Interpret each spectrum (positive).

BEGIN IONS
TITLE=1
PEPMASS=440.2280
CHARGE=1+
81.0701 360 C6H9+
107.0858 302 C8H11+
133.1014 332 C10H13+
299.1648 319 C19H23O3+
313.1805 325 C20H25O3+
327.1592 369 C20H23O4+
341.1750 385 C21H25O4+ (CH9NO4 lost)
345.1703 428 C20H25O5+ (C2H9NO3 lost)
359.1860 703 C21H27O5+ (CH7NO3 lost)
377.1991 429
387.1773 678
391.1766 433 C21H27O7+ (CH7NO lost)
405.1922 999 C22H29O7+ (H2O + NH3 lost)
423.2061 539
END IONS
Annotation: C22H34NO8+; most likely C22H30O8 as [M+NH4]+. No structure assigned. Eluted at 7.6 min.

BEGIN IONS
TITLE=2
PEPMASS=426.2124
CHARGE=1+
99.0441 364 C5H7O2+
285.1489 331 C18H21O3+
331.1543 406 C19H23O5+ (C2H9NO3 lost)
345.1700 580 C20H25O5+ (CH7NO3 lost)
345.2070 333
359.1490 409 C20H23O6+ (CH9NO2 lost)
363.1806 513 C20H27O6+ (CH5NO2 lost)
373.1638 455 C21H25O6+ (2 H2O + NH3 lost)
373.2022 493
377.1596 657 C20H25O7+ (CH7NO lost)
391.1749 999 C21H27O7+ (H2O + NH3 lost)
391.2134 497
409.1837 709
426.2123 528 C21H32NO8+ (precursor)
END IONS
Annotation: C21H32NO8+; most likely C21H28O8 as [M+NH4]+. No structure assigned. Eluted at 7.6 min.

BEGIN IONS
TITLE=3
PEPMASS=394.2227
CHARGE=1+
87.0441 999 C4H7O2+
101.0597 605 C5H9O2+
105.0546 70 C4H9O3+
119.0703 625 C5H11O3+
155.0703 948 C8H11O3+
173.0810 423 C8H13O4+
187.0966 178 C9H15O4+
191.0914 143 C8H15O5+
205.1070 459 C9H17O5+
259.1173 233 C12H19O6+
291.1439 195
359.1857 135 C21H27O5+ (H2O + NH3 lost)
377.1591 76
377.1956 107 C21H29O6+ (NH3 lost)
END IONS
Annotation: Best ion formula, uncertain: C21H32NO6+. Eluted at 7.6 min.

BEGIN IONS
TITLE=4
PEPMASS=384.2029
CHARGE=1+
243.1384 308 C16H19O2+
285.1851 290
289.1439 440 C17H21O4+ (C2H9NO3 lost)
303.1593 557 C18H23O4+ (CH7NO3 lost)
303.1957 396
307.1545 304 C17H23O5+ (C2H7NO2 lost)
321.1700 647 C18H25O5+ (CH5NO2 lost)
331.1541 527 C19H23O5+ (2 H2O + NH3 lost)
331.1912 621
335.1493 485 C18H23O6+ (CH7NO lost)
349.1644 999 C19H25O6+ (H2O + NH3 lost)
349.2017 919
367.1752 768 C19H27O7+ (NH3 lost)
367.2130 349
END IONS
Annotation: C19H30NO7+; most likely C19H26O7 as [M+NH4]+. No structure assigned. Eluted at 7.7 min.

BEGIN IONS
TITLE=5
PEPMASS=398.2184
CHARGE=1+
87.0442 337 C4H7O2+
101.0598 268 C5H9O2+
285.1489 304 C18H21O3+
299.1643 307 C19H23O3+ (CH9NO4 lost)
303.1594 467 C18H23O4+ (C2H9NO3 lost)
317.1750 557 C19H25O4+ (CH7NO3 lost)
321.1698 345 C18H25O5+ (C2H7NO2 lost)
331.1544 375 C19H23O5+ (CH9NO2 lost)
335.1857 449 C19H27O5+ (CH5NO2 lost)
345.1696 526 C20H25O5+ (2 H2O + NH3 lost)
349.1650 420 C19H25O6+ (CH7NO lost)
363.1427 290
363.1805 999 C20H27O6+ (H2O + NH3 lost)
381.1913 558 C20H29O7+ (NH3 lost)
END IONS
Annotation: C20H32NO7+; most likely C20H28O7 as [M+NH4]+. No structure assigned. Eluted at 7.7 min.

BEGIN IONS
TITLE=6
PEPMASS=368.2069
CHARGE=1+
245.1535 191 C16H21O2+
259.1695 201 C17H23O2+
269.1539 187 C18H21O2+ (CH9NO4 lost)
273.1487 191 C17H21O3+ (C2H9NO3 lost)
287.1645 440 C18H23O3+ (CH7NO3 lost)
291.1591 168 C17H23O4+ (C2H7NO2 lost)
305.1751 422 C18H25O4+ (CH5NO2 lost)
315.1591 371 C19H23O4+ (2 H2O + NH3 lost)
315.1960 252
319.1542 210 C18H23O5+ (CH7NO lost)
333.1697 999 C19H25O5+ (H2O + NH3 lost)
333.2064 330
351.1434 200
351.1806 909 C19H27O6+ (NH3 lost)
END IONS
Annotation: C19H30NO6+; most likely C19H26O6 as [M+NH4]+. No structure assigned. Eluted at 7.7 min.

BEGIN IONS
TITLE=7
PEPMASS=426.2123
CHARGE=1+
81.0701 434 C6H9+
88.0394 443
95.0855 517 C7H11+
107.0856 561 C8H11+
109.1013 599 C8H13+
121.1012 443 C9H13+
137.0961 999 C9H13O+
348.2897 442
366.2999 439
377.1598 461 C20H25O7+ (CH7NO lost)
391.1751 670 C21H27O7+ (H2O + NH3 lost)
391.2133 448
408.3118 519
409.1829 423
END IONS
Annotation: The ion is C21H32NO8+. Eluted at 7.7 min.

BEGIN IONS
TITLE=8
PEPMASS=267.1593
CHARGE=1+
95.0856 214 C7H11+
97.0648 213 C6H9O+
107.0856 204 C8H11+
119.0856 232 C9H11+
121.1013 200 C9H13+
123.0805 240 C8H11O+
189.1275 307 C13H17O+ (C2H6O3 lost)
193.1223 241 C12H17O2+ (C3H6O2 lost)
207.1380 777 C13H19O2+ (C2H4O2 lost)
217.1227 387 C14H17O2+ (CH6O2 lost)
231.1381 239 C15H19O2+ (2 H2O lost)
235.1330 647 C14H19O3+ (CH4O lost)
249.1483 509 C15H21O3+ (H2O lost)
267.1594 999 C15H23O4+ (precursor)
END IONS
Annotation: The ion is C15H23O4+. Eluted at 7.8 min.

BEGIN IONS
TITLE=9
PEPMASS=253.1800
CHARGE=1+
107.0856 302 C8H11+
119.0856 439 C9H11+
121.1012 331 C9H13+
133.1012 497 C10H13+
147.1169 443 C11H15+
157.1013 441 C12H13+ (C3H12O3 lost)
159.1170 999 C12H15+ (C3H10O3 lost)
161.0962 307
173.1326 919 C13H17+ (C2H8O3 lost)
175.1119 282 C12H15O+ (C3H10O2 lost)
199.1481 524 C15H19+ (3 H2O lost)
217.1589 591 C15H21O+ (2 H2O lost)
235.1329 324
235.1694 429 C15H23O2+ (H2O lost)
END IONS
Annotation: C15H25O3+; most likely C15H24O3 as [M+H]+. No structure assigned. Eluted at 7.8 min.

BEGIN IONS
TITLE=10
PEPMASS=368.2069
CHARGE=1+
245.1541 205 C16H21O2+
259.1696 236 C17H23O2+
269.1539 182 C18H21O2+ (CH9NO4 lost)
273.1490 250 C17H21O3+ (C2H9NO3 lost)
287.1646 500 C18H23O3+ (CH7NO3 lost)
301.1440 185 C18H21O4+ (CH9NO2 lost)
305.1752 488 C18H25O4+ (CH5NO2 lost)
315.1593 382 C19H23O4+ (2 H2O + NH3 lost)
315.1963 278
319.1545 317 C18H23O5+ (CH7NO lost)
333.1699 999 C19H25O5+ (H2O + NH3 lost)
333.2066 390
351.1432 203
351.1807 925 C19H27O6+ (NH3 lost)
END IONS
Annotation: C19H30NO6+; most likely C19H26O6 as [M+NH4]+. No structure assigned. Eluted at 7.8 min.

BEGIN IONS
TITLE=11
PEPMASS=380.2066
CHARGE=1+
257.1545 177 C17H21O2+
271.1693 242 C18H23O2+
285.1489 208 C18H21O3+ (C2H9NO3 lost)
299.1644 491 C19H23O3+ (CH7NO3 lost)
303.1591 195 C18H23O4+ (C2H7NO2 lost)
313.1440 161 C19H21O4+ (CH9NO2 lost)
317.1750 498 C19H25O4+ (CH5NO2 lost)
327.1592 369 C20H23O4+ (2 H2O + NH3 lost)
331.1543 220 C19H23O5+ (CH7NO lost)
345.1700 914 C20H25O5+ (H2O + NH3 lost)
345.2071 179
363.1420 177
363.1807 999 C20H27O6+ (NH3 lost)
380.2106 260 C20H30NO6+ (precursor)
END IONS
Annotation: C20H30NO6+; most likely C20H26O6 as [M+NH4]+. No structure assigned. Eluted at 7.8 min.

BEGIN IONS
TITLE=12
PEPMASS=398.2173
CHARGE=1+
257.1539 299 C17H21O2+
285.1487 334 C18H21O3+
299.1642 280 C19H23O3+ (CH9NO4 lost)
303.1594 371 C18H23O4+ (C2H9NO3 lost)
317.1750 514 C19H25O4+ (CH7NO3 lost)
321.1699 343 C18H25O5+ (C2H7NO2 lost)
331.1546 351 C19H23O5+ (CH9NO2 lost)
335.1858 485 C19H27O5+ (CH5NO2 lost)
345.1696 449 C20H25O5+ (2 H2O + NH3 lost)
345.2070 275
349.1649 454 C19H25O6+ (CH7NO lost)
363.1803 999 C20H27O6+ (H2O + NH3 lost)
363.2183 304
381.1911 683 C20H29O7+ (NH3 lost)
END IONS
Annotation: C20H32NO7+; most likely C20H28O7 as [M+NH4]+. No structure assigned. Eluted at 7.8 min.

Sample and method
Source given for the study: environmental samples
Mass spectrometer: Q Exactive
Study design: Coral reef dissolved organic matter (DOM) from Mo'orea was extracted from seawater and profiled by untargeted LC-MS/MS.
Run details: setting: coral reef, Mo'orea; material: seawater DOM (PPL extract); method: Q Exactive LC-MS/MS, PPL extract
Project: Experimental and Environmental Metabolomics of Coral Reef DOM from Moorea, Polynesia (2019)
